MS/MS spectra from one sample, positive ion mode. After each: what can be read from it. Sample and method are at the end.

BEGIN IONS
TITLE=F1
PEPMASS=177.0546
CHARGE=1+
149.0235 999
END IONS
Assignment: Ion formula C10H9O3+; adduct and structure open. Retention 299 s.
Assigned peaks: 149.0235: C8H5O3+

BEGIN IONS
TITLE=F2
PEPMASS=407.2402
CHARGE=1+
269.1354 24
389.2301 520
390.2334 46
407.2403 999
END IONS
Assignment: Ion C21H36NaO6+, likely [M+Na]+ of C21H36O6; structure open. Retention 356 s.
Assigned peaks: 269.1354: C12H22NaO5+ | 389.2301: C21H34NaO5+ | 407.2403: C21H36NaO6+ (precursor)

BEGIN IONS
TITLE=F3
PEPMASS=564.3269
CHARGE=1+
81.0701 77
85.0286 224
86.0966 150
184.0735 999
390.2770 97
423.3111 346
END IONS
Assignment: Ion formula C25H52NNaO9P+; adduct and structure open. This ion alone may not settle the call. Retention 396 s.
Assigned peaks: 81.0701: C6H9+ | 85.0286: C4H5O2+ | 86.0966: C5H12N+ | 390.2770: C20H41NO4P+

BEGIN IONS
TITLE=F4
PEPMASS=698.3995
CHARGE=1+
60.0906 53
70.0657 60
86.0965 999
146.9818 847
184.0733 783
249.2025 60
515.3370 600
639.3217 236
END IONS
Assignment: Ion C34H62NNaO10P+, likely [M+Na]+ of C34H62NO10P; structure open. Retention 398 s.
Assigned peaks: 70.0657: C4H8N+ | 86.0965: C5H12N+ | 146.9818: C2H5NaO4P+

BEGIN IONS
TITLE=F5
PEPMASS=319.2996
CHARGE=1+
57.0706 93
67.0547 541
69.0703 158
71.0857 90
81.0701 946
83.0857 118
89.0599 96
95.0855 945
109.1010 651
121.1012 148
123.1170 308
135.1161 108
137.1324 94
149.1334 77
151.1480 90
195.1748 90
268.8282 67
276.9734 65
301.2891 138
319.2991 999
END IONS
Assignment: Ion formula C22H39O+; adduct and structure open. Retention 430 s.
Assigned peaks: 57.0706: C4H9+ | 67.0547: C5H7+ | 69.0703: C5H9+ | 71.0857: C5H11+ | 81.0701: C6H9+ | 83.0857: C6H11+ | 95.0855: C7H11+ | 109.1010: C8H13+ | 121.1012: C9H13+ | 123.1170: C9H15+ | 135.1161: C10H15+ | 137.1324: C10H17+ | 149.1334: C11H17+ | 151.1480: C11H19+ | 195.1748: C13H23O+ | 301.2891: C22H37+ | 319.2991: C22H39O+ (precursor)

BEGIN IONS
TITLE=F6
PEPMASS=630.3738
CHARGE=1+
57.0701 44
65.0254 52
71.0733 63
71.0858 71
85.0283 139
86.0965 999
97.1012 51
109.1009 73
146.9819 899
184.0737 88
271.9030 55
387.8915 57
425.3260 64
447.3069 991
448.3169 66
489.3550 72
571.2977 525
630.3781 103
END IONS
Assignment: Ion formula C30H58NNaO9P+; adduct and structure open. Retention 431 s.
Assigned peaks: 57.0701: C4H9+ | 71.0858: C5H11+ | 85.0283: C4H5O2+ | 86.0965: C5H12N+ | 97.1012: C7H13+ | 109.1009: C8H13+ | 146.9819: C2H5NaO4P+ | 447.3069: C25H44NaO5+ | 489.3550: C28H50NaO5+ | 630.3781: C30H58NNaO9P+ (precursor)

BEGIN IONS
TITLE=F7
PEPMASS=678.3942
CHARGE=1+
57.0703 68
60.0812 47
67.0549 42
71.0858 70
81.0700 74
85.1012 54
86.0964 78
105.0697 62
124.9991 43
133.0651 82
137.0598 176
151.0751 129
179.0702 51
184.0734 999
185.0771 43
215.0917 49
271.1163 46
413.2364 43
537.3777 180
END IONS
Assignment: Ion formula C33H61NO11P+; adduct and structure open. Retention 432 s.
Assigned peaks: 57.0703: C4H9+ | 60.0812: C3H10N+ | 67.0549: C5H7+ | 71.0858: C5H11+ | 81.0700: C6H9+ | 85.1012: C6H13+ | 86.0964: C5H12N+ | 105.0697: C8H9+ | 124.9991: C2H6O4P+ | 133.0651: C9H9O+ | 137.0598: C8H9O2+ | 151.0751: C9H11O2+ | 179.0702: C10H11O3+ | 184.0734: C5H15NO4P+ | 215.0917: C10H15O5+ | 537.3777: C31H53O7+

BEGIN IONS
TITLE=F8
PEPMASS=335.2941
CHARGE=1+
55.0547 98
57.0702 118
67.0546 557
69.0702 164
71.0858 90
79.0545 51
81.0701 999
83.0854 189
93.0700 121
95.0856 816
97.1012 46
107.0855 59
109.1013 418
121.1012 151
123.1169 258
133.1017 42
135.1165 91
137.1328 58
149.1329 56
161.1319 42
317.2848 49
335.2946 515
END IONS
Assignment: Ion formula C22H39O2+; adduct and structure open. Retention 450 s.
Assigned peaks: 55.0547: C4H7+ | 57.0702: C4H9+ | 67.0546: C5H7+ | 69.0702: C5H9+ | 71.0858: C5H11+ | 79.0545: C6H7+ | 81.0701: C6H9+ | 83.0854: C6H11+ | 93.0700: C7H9+ | 95.0856: C7H11+ | 97.1012: C7H13+ | 107.0855: C8H11+ | 109.1013: C8H13+ | 121.1012: C9H13+ | 123.1169: C9H15+ | 133.1017: C10H13+ | 135.1165: C10H15+ | 137.1328: C10H17+ | 149.1329: C11H17+ | 161.1319: C12H17+ | 317.2848: C22H37O+ | 335.2946: C22H39O2+ (precursor)

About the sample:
Species: Mus musculus
Acquired on: Q Exactive
Study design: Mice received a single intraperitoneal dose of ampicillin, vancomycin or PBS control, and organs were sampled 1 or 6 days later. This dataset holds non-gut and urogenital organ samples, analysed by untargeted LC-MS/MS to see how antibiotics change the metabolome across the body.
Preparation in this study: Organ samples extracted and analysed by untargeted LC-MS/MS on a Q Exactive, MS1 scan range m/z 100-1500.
Sample: sex: female; material: heart
Project: ABX 3D Mouse Plates 22-28
